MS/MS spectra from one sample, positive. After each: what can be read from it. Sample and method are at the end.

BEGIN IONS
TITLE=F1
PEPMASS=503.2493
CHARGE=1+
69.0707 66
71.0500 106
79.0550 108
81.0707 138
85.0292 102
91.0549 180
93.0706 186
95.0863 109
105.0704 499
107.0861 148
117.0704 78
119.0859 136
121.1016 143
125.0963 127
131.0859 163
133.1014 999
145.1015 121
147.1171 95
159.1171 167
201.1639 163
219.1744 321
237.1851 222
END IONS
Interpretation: Ion formula C24H39O11+; adduct and structure open. Collision energy 27.5.
Peaks: m/z 69.0707 C5H9+; m/z 71.0500 C4H7O+; m/z 79.0550 C6H7+; m/z 81.0707 C6H9+; m/z 85.0292 C4H5O2+; m/z 91.0549 C7H7+; m/z 93.0706 C7H9+; m/z 95.0863 C7H11+; m/z 105.0704 C8H9+; m/z 107.0861 C8H11+; m/z 117.0704 C9H9+; m/z 119.0859 C9H11+; m/z 121.1016 C9H13+; m/z 125.0963 C8H13O+; m/z 131.0859 C10H11+; m/z 133.1014 C10H13+; m/z 145.1015 C11H13+; m/z 147.1171 C11H15+; m/z 159.1171 C12H15+; m/z 201.1639 C15H21+; m/z 219.1744 C15H23O+; m/z 237.1851 C15H25O2+

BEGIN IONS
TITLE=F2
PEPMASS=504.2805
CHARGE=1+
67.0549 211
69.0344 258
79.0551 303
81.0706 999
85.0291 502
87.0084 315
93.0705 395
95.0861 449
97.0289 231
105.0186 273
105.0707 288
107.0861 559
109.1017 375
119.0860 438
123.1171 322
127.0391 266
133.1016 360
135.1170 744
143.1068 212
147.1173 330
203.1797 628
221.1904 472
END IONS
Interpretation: Likely formula C24H38O10 ([M+NH4]+, ion C24H42NO10+). Collision energy 27.5.
Peaks: m/z 67.0549 C5H7+; m/z 69.0344 C4H5O+; m/z 79.0551 C6H7+; m/z 81.0706 C6H9+; m/z 85.0291 C4H5O2+; m/z 87.0084 C3H3O3+; m/z 93.0705 C7H9+; m/z 95.0861 C7H11+; m/z 97.0289 C5H5O2+; m/z 105.0186 C3H5O4+; m/z 105.0707 C8H9+; m/z 107.0861 C8H11+; m/z 109.1017 C8H13+; m/z 119.0860 C9H11+; m/z 123.1171 C9H15+; m/z 127.0391 C6H7O3+; m/z 133.1016 C10H13+; m/z 135.1170 C10H15+; m/z 143.1068 C8H15O2+; m/z 147.1173 C11H15+; m/z 203.1797 C15H23+; m/z 221.1904 C15H25O+

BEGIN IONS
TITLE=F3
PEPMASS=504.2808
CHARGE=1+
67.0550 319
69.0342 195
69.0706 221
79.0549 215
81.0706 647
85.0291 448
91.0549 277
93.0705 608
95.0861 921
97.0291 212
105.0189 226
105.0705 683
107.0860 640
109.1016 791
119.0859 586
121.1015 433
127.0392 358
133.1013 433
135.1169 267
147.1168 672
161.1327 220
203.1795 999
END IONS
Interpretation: Likely formula C24H38O10 ([M+NH4]+, ion C24H42NO10+). Likely class: Prenol lipids. Collision energy 27.5.
Peaks: m/z 67.0550 C5H7+; m/z 69.0342 C4H5O+; m/z 69.0706 C5H9+; m/z 79.0549 C6H7+; m/z 81.0706 C6H9+; m/z 85.0291 C4H5O2+; m/z 91.0549 C7H7+; m/z 93.0705 C7H9+; m/z 95.0861 C7H11+; m/z 97.0291 C5H5O2+; m/z 105.0189 C3H5O4+; m/z 105.0705 C8H9+; m/z 107.0860 C8H11+; m/z 109.1016 C8H13+; m/z 119.0859 C9H11+; m/z 121.1015 C9H13+; m/z 127.0392 C6H7O3+; m/z 133.1013 C10H13+; m/z 135.1169 C10H15+; m/z 147.1168 C11H15+; m/z 161.1327 C12H17+; m/z 203.1795 C15H23+

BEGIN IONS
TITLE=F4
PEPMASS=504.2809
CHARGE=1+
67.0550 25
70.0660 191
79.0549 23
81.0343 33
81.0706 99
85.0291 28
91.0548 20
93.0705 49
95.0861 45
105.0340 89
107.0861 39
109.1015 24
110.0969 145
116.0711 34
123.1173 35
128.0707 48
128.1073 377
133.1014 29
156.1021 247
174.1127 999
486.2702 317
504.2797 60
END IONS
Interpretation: Best ion formula, uncertain: C24H42NO10+. Collision energy 27.5.
Peaks: m/z 70.0660 C4H8N+; m/z 81.0706 C6H9+; m/z 93.0705 C7H9+; m/z 95.0861 C7H11+; m/z 105.0340 C7H5O+; m/z 110.0969 C7H12N+; m/z 128.0707 C6H10NO2+; m/z 128.1073 C7H14NO+; m/z 156.1021 C8H14NO2+; m/z 174.1127 C8H16NO3+; m/z 486.2702 C24H40NO9+; m/z 504.2797 C24H42NO10+ (precursor)

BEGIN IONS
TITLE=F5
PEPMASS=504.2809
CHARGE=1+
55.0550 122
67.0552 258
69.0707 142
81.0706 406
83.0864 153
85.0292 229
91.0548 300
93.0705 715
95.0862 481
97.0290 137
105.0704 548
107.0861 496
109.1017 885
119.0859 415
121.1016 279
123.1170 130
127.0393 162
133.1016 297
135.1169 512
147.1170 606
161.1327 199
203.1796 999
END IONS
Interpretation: Likely formula C24H38O10 ([M+NH4]+, ion C24H42NO10+). Likely class: Prenol lipids. Collision energy 27.5.
Peaks: m/z 55.0550 C4H7+; m/z 67.0552 C5H7+; m/z 69.0707 C5H9+; m/z 81.0706 C6H9+; m/z 83.0864 C6H11+; m/z 85.0292 C4H5O2+; m/z 91.0548 C7H7+; m/z 93.0705 C7H9+; m/z 95.0862 C7H11+; m/z 97.0290 C5H5O2+; m/z 105.0704 C8H9+; m/z 107.0861 C8H11+; m/z 109.1017 C8H13+; m/z 119.0859 C9H11+; m/z 121.1016 C9H13+; m/z 123.1170 C9H15+; m/z 127.0393 C6H7O3+; m/z 133.1016 C10H13+; m/z 135.1169 C10H15+; m/z 147.1170 C11H15+; m/z 161.1327 C12H17+; m/z 203.1796 C15H23+

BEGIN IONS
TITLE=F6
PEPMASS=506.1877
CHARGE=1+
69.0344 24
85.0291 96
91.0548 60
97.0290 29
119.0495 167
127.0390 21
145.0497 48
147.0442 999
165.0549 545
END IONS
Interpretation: Likely formula C21H28O13 ([M+NH4]+, ion C21H32NO13+). Likely class: Cinnamic acids and derivatives. Collision energy 27.5.
Peaks: m/z 85.0291 C4H5O2+; m/z 91.0548 C7H7+; m/z 119.0495 C8H7O+; m/z 145.0497 C6H9O4+; m/z 147.0442 C9H7O2+; m/z 165.0549 C9H9O3+
Structure candidates for C21H28O13 [M+NH4]+, most likely first: 20% O=C(C=Cc1ccc(OC2OC(CO)C(O)C(O)C2O)cc1)OC1OC(CO)C(O)C(O)C1O (in silico); 80% none of these

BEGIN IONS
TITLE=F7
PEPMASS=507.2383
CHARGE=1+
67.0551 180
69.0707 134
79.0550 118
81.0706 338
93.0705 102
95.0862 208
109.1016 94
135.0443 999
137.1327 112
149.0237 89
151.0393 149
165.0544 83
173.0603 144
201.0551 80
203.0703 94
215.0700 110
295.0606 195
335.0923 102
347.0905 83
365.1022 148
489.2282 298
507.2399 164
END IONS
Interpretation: Ion formula C30H35O7+; adduct and structure open. Collision energy 27.5.
Peaks: m/z 67.0551 C5H7+; m/z 69.0707 C5H9+; m/z 79.0550 C6H7+; m/z 81.0706 C6H9+; m/z 93.0705 C7H9+; m/z 95.0862 C7H11+; m/z 109.1016 C8H13+; m/z 135.0443 C8H7O2+; m/z 137.1327 C10H17+; m/z 149.0237 C8H5O3+; m/z 151.0393 C8H7O3+; m/z 165.0544 C9H9O3+; m/z 173.0603 C11H9O2+; m/z 201.0551 C12H9O3+; m/z 203.0703 C12H11O3+; m/z 215.0700 C13H11O3+; m/z 295.0606 C17H11O5+; m/z 335.0923 C20H15O5+; m/z 365.1022 C21H17O6+; m/z 489.2282 C30H33O6+; m/z 507.2399 C30H35O7+ (precursor)

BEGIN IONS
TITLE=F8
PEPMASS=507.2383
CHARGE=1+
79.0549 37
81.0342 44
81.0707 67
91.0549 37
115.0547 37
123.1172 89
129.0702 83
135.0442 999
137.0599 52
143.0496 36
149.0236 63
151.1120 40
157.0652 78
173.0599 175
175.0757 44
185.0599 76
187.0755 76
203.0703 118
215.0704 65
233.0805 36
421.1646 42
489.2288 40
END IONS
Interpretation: Best ion formula, uncertain: C30H35O7+. Collision energy 27.5.
Peaks: m/z 81.0342 C5H5O+; m/z 81.0707 C6H9+; m/z 123.1172 C9H15+; m/z 129.0702 C10H9+; m/z 135.0442 C8H7O2+; m/z 137.0599 C8H9O2+; m/z 149.0236 C8H5O3+; m/z 151.1120 C10H15O+; m/z 157.0652 C11H9O+; m/z 173.0599 C11H9O2+; m/z 175.0757 C11H11O2+; m/z 185.0599 C12H9O2+; m/z 187.0755 C12H11O2+; m/z 203.0703 C12H11O3+; m/z 215.0704 C13H11O3+; m/z 421.1646 C25H25O6+; m/z 489.2288 C30H33O6+

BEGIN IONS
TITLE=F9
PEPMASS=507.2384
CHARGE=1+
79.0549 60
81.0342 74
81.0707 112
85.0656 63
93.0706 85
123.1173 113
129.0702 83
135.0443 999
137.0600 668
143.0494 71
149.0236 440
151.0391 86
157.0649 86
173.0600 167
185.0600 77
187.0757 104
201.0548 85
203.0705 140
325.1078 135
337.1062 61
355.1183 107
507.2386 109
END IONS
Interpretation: Best ion formula, uncertain: C30H35O7+. Collision energy 27.5.
Peaks: m/z 79.0549 C6H7+; m/z 81.0342 C5H5O+; m/z 81.0707 C6H9+; m/z 85.0656 C5H9O+; m/z 93.0706 C7H9+; m/z 123.1173 C9H15+; m/z 129.0702 C10H9+; m/z 135.0443 C8H7O2+; m/z 137.0600 C8H9O2+; m/z 143.0494 C10H7O+; m/z 149.0236 C8H5O3+; m/z 151.0391 C8H7O3+; m/z 157.0649 C11H9O+; m/z 173.0600 C11H9O2+; m/z 185.0600 C12H9O2+; m/z 187.0757 C12H11O2+; m/z 201.0548 C12H9O3+; m/z 203.0705 C12H11O3+; m/z 325.1078 C19H17O5+; m/z 355.1183 C20H19O6+; m/z 507.2386 C30H35O7+ (precursor)

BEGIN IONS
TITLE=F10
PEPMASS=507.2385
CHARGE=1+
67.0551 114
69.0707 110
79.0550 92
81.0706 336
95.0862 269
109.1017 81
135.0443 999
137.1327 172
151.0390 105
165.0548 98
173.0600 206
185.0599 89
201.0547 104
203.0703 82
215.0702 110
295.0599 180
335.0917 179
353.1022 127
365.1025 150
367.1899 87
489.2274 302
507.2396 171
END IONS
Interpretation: Ion formula C30H35O7+; adduct and structure open. Likely class: Furanoid lignans. Collision energy 27.5.
Peaks: m/z 67.0551 C5H7+; m/z 69.0707 C5H9+; m/z 79.0550 C6H7+; m/z 81.0706 C6H9+; m/z 95.0862 C7H11+; m/z 109.1017 C8H13+; m/z 135.0443 C8H7O2+; m/z 137.1327 C10H17+; m/z 151.0390 C8H7O3+; m/z 165.0548 C9H9O3+; m/z 173.0600 C11H9O2+; m/z 185.0599 C12H9O2+; m/z 201.0547 C12H9O3+; m/z 203.0703 C12H11O3+; m/z 215.0702 C13H11O3+; m/z 295.0599 C17H11O5+; m/z 335.0917 C20H15O5+; m/z 353.1022 C20H17O6+; m/z 365.1025 C21H17O6+; m/z 489.2274 C30H33O6+; m/z 507.2396 C30H35O7+ (precursor)

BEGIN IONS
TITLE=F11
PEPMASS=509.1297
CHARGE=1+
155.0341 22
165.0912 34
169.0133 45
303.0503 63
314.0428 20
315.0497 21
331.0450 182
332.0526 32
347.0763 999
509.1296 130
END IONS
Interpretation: Likely formula C23H24O13 ([M+H]+, ion C23H25O13+). Likely class: Flavonoids. Collision energy 27.5.
Peaks: m/z 169.0133 C7H5O5+; m/z 303.0503 C15H11O7+; m/z 331.0450 C16H11O8+; m/z 347.0763 C17H15O8+; m/z 509.1296 C23H25O13+ (precursor)

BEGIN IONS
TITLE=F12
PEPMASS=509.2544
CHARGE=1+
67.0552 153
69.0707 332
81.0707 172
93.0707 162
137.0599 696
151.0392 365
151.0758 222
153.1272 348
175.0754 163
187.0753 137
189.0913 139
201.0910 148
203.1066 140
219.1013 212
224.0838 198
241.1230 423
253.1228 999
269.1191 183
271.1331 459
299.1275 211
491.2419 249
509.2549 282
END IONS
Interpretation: Best ion formula, uncertain: C30H37O7+. Collision energy 27.5.
Peaks: m/z 67.0552 C5H7+; m/z 69.0707 C5H9+; m/z 81.0707 C6H9+; m/z 93.0707 C7H9+; m/z 137.0599 C8H9O2+; m/z 151.0392 C8H7O3+; m/z 151.0758 C9H11O2+; m/z 153.1272 C10H17O+; m/z 175.0754 C11H11O2+; m/z 187.0753 C12H11O2+; m/z 189.0913 C12H13O2+; m/z 201.0910 C13H13O2+; m/z 203.1066 C13H15O2+; m/z 219.1013 C13H15O3+; m/z 224.0838 C15H12O2+•; m/z 241.1230 C16H17O2+; m/z 253.1228 C17H17O2+; m/z 271.1331 C17H19O3+; m/z 299.1275 C18H19O4+; m/z 509.2549 C30H37O7+ (precursor)

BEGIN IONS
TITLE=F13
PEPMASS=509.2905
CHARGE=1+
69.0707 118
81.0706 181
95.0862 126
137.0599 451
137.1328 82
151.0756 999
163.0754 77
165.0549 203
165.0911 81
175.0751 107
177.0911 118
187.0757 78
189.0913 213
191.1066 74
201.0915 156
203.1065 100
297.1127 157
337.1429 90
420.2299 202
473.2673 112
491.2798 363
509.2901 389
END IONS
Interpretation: Best ion formula, uncertain: C31H41O6+. Collision energy 27.5.
Peaks: m/z 69.0707 C5H9+; m/z 81.0706 C6H9+; m/z 95.0862 C7H11+; m/z 137.0599 C8H9O2+; m/z 137.1328 C10H17+; m/z 151.0756 C9H11O2+; m/z 163.0754 C10H11O2+; m/z 165.0549 C9H9O3+; m/z 165.0911 C10H13O2+; m/z 175.0751 C11H11O2+; m/z 177.0911 C11H13O2+; m/z 187.0757 C12H11O2+; m/z 189.0913 C12H13O2+; m/z 191.1066 C12H15O2+; m/z 201.0915 C13H13O2+; m/z 203.1065 C13H15O2+; m/z 297.1127 C18H17O4+; m/z 420.2299 C27H32O4+•; m/z 491.2798 C31H39O5+; m/z 509.2901 C31H41O6+ (precursor)

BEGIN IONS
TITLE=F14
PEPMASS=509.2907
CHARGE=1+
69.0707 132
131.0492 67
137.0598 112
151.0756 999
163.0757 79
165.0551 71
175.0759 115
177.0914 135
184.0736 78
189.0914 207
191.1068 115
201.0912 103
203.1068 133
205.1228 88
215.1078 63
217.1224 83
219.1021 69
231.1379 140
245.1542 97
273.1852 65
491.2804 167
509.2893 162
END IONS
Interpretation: Best ion formula, uncertain: C31H41O6+. Collision energy 27.5.
Peaks: m/z 69.0707 C5H9+; m/z 131.0492 C9H7O+; m/z 137.0598 C8H9O2+; m/z 151.0756 C9H11O2+; m/z 163.0757 C10H11O2+; m/z 165.0551 C9H9O3+; m/z 175.0759 C11H11O2+; m/z 177.0914 C11H13O2+; m/z 189.0914 C12H13O2+; m/z 191.1068 C12H15O2+; m/z 201.0912 C13H13O2+; m/z 203.1068 C13H15O2+; m/z 205.1228 C13H17O2+; m/z 215.1078 C14H15O2+; m/z 217.1224 C14H17O2+; m/z 219.1021 C13H15O3+; m/z 231.1379 C15H19O2+; m/z 245.1542 C16H21O2+; m/z 273.1852 C18H25O2+; m/z 491.2804 C31H39O5+; m/z 509.2893 C31H41O6+ (precursor)

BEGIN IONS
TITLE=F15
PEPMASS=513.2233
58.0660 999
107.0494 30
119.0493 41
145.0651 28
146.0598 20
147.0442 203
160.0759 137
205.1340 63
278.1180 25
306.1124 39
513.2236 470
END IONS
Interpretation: No confident match or formula. Collision energy 27.5.

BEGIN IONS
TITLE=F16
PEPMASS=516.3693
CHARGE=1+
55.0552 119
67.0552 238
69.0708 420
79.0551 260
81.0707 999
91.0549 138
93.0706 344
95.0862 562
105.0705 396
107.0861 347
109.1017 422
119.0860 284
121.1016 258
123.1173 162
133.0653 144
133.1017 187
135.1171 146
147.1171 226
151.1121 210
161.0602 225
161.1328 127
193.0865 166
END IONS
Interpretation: Likely formula C31H46O5 ([M+NH4]+, ion C31H50NO5+). Likely class: Prenol lipids. Collision energy 27.5.
Peaks: m/z 55.0552 C4H7+; m/z 67.0552 C5H7+; m/z 69.0708 C5H9+; m/z 79.0551 C6H7+; m/z 81.0707 C6H9+; m/z 91.0549 C7H7+; m/z 93.0706 C7H9+; m/z 95.0862 C7H11+; m/z 105.0705 C8H9+; m/z 107.0861 C8H11+; m/z 109.1017 C8H13+; m/z 119.0860 C9H11+; m/z 121.1016 C9H13+; m/z 123.1173 C9H15+; m/z 133.0653 C9H9O+; m/z 133.1017 C10H13+; m/z 135.1171 C10H15+; m/z 147.1171 C11H15+; m/z 151.1121 C10H15O+; m/z 161.0602 C10H9O2+; m/z 161.1328 C12H17+; m/z 193.0865 C11H13O3+

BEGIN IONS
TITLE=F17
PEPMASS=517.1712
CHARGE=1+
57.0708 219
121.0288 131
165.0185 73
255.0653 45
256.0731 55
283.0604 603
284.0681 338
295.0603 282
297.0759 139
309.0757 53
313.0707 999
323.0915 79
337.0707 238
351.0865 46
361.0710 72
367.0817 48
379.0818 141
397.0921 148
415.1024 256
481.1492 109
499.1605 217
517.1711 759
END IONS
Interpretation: Ion formula C26H29O11+; adduct and structure open. Likely class: Flavonoids. Collision energy 27.5.
Peaks: m/z 57.0708 C4H9+; m/z 121.0288 C7H5O2+; m/z 165.0185 C8H5O4+; m/z 255.0653 C15H11O4+; m/z 283.0604 C16H11O5+; m/z 284.0681 C16H12O5+•; m/z 295.0603 C17H11O5+; m/z 297.0759 C17H13O5+; m/z 309.0757 C18H13O5+; m/z 313.0707 C17H13O6+; m/z 323.0915 C19H15O5+; m/z 337.0707 C19H13O6+; m/z 351.0865 C20H15O6+; m/z 367.0817 C20H15O7+; m/z 397.0921 C21H17O8+; m/z 415.1024 C21H19O9+; m/z 481.1492 C26H25O9+; m/z 499.1605 C26H27O10+; m/z 517.1711 C26H29O11+ (precursor)

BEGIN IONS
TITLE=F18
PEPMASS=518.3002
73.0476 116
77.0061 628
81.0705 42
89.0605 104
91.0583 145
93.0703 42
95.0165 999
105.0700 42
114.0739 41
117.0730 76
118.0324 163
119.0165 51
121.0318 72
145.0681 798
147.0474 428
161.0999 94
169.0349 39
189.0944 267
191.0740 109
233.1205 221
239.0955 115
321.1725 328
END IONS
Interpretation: Unassigned. Collision energy 27.5.

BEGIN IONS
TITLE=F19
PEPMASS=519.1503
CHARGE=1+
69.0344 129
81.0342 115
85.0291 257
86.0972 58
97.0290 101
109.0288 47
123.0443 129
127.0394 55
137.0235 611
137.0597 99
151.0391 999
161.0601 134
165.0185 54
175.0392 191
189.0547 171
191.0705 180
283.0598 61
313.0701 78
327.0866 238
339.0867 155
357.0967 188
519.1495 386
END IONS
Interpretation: Best ion formula, uncertain: C25H27O12+. Collision energy 27.5.
Peaks: m/z 69.0344 C4H5O+; m/z 81.0342 C5H5O+; m/z 85.0291 C4H5O2+; m/z 97.0290 C5H5O2+; m/z 109.0288 C6H5O2+; m/z 123.0443 C7H7O2+; m/z 127.0394 C6H7O3+; m/z 137.0235 C7H5O3+; m/z 137.0597 C8H9O2+; m/z 151.0391 C8H7O3+; m/z 161.0601 C10H9O2+; m/z 165.0185 C8H5O4+; m/z 175.0392 C10H7O3+; m/z 189.0547 C11H9O3+; m/z 191.0705 C11H11O3+; m/z 283.0598 C16H11O5+; m/z 327.0866 C18H15O6+; m/z 339.0867 C19H15O6+; m/z 357.0967 C19H17O7+; m/z 519.1495 C25H27O12+ (precursor)

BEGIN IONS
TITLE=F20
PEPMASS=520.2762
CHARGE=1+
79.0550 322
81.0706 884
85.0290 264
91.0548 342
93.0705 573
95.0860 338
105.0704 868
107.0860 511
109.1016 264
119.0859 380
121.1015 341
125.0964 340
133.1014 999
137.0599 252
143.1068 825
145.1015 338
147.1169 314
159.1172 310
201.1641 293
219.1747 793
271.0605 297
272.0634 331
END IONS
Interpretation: Likely formula C24H38O11 ([M+NH4]+, ion C24H42NO11+). Collision energy 27.5.
Peaks: m/z 79.0550 C6H7+; m/z 81.0706 C6H9+; m/z 85.0290 C4H5O2+; m/z 91.0548 C7H7+; m/z 93.0705 C7H9+; m/z 95.0860 C7H11+; m/z 105.0704 C8H9+; m/z 107.0860 C8H11+; m/z 109.1016 C8H13+; m/z 119.0859 C9H11+; m/z 121.1015 C9H13+; m/z 125.0964 C8H13O+; m/z 133.1014 C10H13+; m/z 137.0599 C8H9O2+; m/z 143.1068 C8H15O2+; m/z 145.1015 C11H13+; m/z 147.1169 C11H15+; m/z 159.1172 C12H15+; m/z 201.1641 C15H21+; m/z 219.1747 C15H23O+; m/z 271.0605 C15H11O5+

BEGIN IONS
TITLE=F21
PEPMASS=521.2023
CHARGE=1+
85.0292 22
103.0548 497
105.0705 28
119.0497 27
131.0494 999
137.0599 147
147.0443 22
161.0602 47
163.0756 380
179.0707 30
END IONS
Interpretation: Ion formula C26H33O11+; adduct and structure open. Collision energy 27.5.
Peaks: m/z 103.0548 C8H7+; m/z 131.0494 C9H7O+; m/z 137.0599 C8H9O2+; m/z 161.0602 C10H9O2+; m/z 163.0756 C10H11O2+

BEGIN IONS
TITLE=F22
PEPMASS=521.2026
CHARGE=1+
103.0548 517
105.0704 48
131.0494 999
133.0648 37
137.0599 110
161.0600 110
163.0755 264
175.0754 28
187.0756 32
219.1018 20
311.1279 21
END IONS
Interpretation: Ion formula C26H33O11+; adduct and structure open. Collision energy 27.5.
Peaks: m/z 103.0548 C8H7+; m/z 105.0704 C8H9+; m/z 131.0494 C9H7O+; m/z 137.0599 C8H9O2+; m/z 161.0600 C10H9O2+; m/z 163.0755 C10H11O2+

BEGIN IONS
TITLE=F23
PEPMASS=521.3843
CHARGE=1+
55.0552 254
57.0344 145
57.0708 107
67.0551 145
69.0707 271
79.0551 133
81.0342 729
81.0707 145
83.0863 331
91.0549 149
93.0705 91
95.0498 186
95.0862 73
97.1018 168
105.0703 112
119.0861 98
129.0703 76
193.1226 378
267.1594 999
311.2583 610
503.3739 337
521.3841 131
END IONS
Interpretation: Best ion formula, uncertain: C31H53O6+. Collision energy 27.5.
Peaks: m/z 55.0552 C4H7+; m/z 57.0344 C3H5O+; m/z 57.0708 C4H9+; m/z 67.0551 C5H7+; m/z 69.0707 C5H9+; m/z 79.0551 C6H7+; m/z 81.0342 C5H5O+; m/z 81.0707 C6H9+; m/z 83.0863 C6H11+; m/z 91.0549 C7H7+; m/z 93.0705 C7H9+; m/z 95.0498 C6H7O+; m/z 95.0862 C7H11+; m/z 97.1018 C7H13+; m/z 105.0703 C8H9+; m/z 119.0861 C9H11+; m/z 129.0703 C10H9+; m/z 193.1226 C12H17O2+; m/z 267.1594 C15H23O4+; m/z 311.2583 C19H35O3+; m/z 503.3739 C31H51O5+; m/z 521.3841 C31H53O6+ (precursor)

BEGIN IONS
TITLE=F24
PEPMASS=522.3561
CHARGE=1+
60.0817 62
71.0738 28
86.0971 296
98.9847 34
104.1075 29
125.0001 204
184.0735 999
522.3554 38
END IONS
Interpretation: Fragments are those of a lysophosphatidylcholine. Mass fits LPC 18:1, C26H52NO7P, as [M+H]+. Collision energy 27.5.
Peaks: m/z 60.0817 C3H10N+; m/z 86.0971 C5H12N+; m/z 125.0001 C2H6O4P+; m/z 184.0735 C5H15NO4P+; m/z 522.3554 C26H53NO7P+ (precursor)

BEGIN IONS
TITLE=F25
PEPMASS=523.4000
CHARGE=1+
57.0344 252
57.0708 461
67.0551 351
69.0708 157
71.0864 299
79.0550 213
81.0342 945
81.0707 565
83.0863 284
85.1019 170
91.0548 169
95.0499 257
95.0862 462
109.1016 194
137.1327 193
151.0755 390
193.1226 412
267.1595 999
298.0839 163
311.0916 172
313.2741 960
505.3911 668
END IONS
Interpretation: Likely formula C31H54O6 ([M+H]+, ion C31H55O6+). Collision energy 27.5.
Peaks: m/z 57.0344 C3H5O+; m/z 57.0708 C4H9+; m/z 67.0551 C5H7+; m/z 69.0708 C5H9+; m/z 71.0864 C5H11+; m/z 79.0550 C6H7+; m/z 81.0342 C5H5O+; m/z 81.0707 C6H9+; m/z 83.0863 C6H11+; m/z 85.1019 C6H13+; m/z 91.0548 C7H7+; m/z 95.0499 C6H7O+; m/z 95.0862 C7H11+; m/z 109.1016 C8H13+; m/z 137.1327 C10H17+; m/z 151.0755 C9H11O2+; m/z 193.1226 C12H17O2+; m/z 267.1595 C15H23O4+; m/z 313.2741 C19H37O3+; m/z 505.3911 C31H53O5+

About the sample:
Organism listed for the study: Zanthoxylum armatum
Instrument: Q Exactive
Data set: Reference metabolome of Zanthoxylum armatum, several tissues, redundant spectra removed
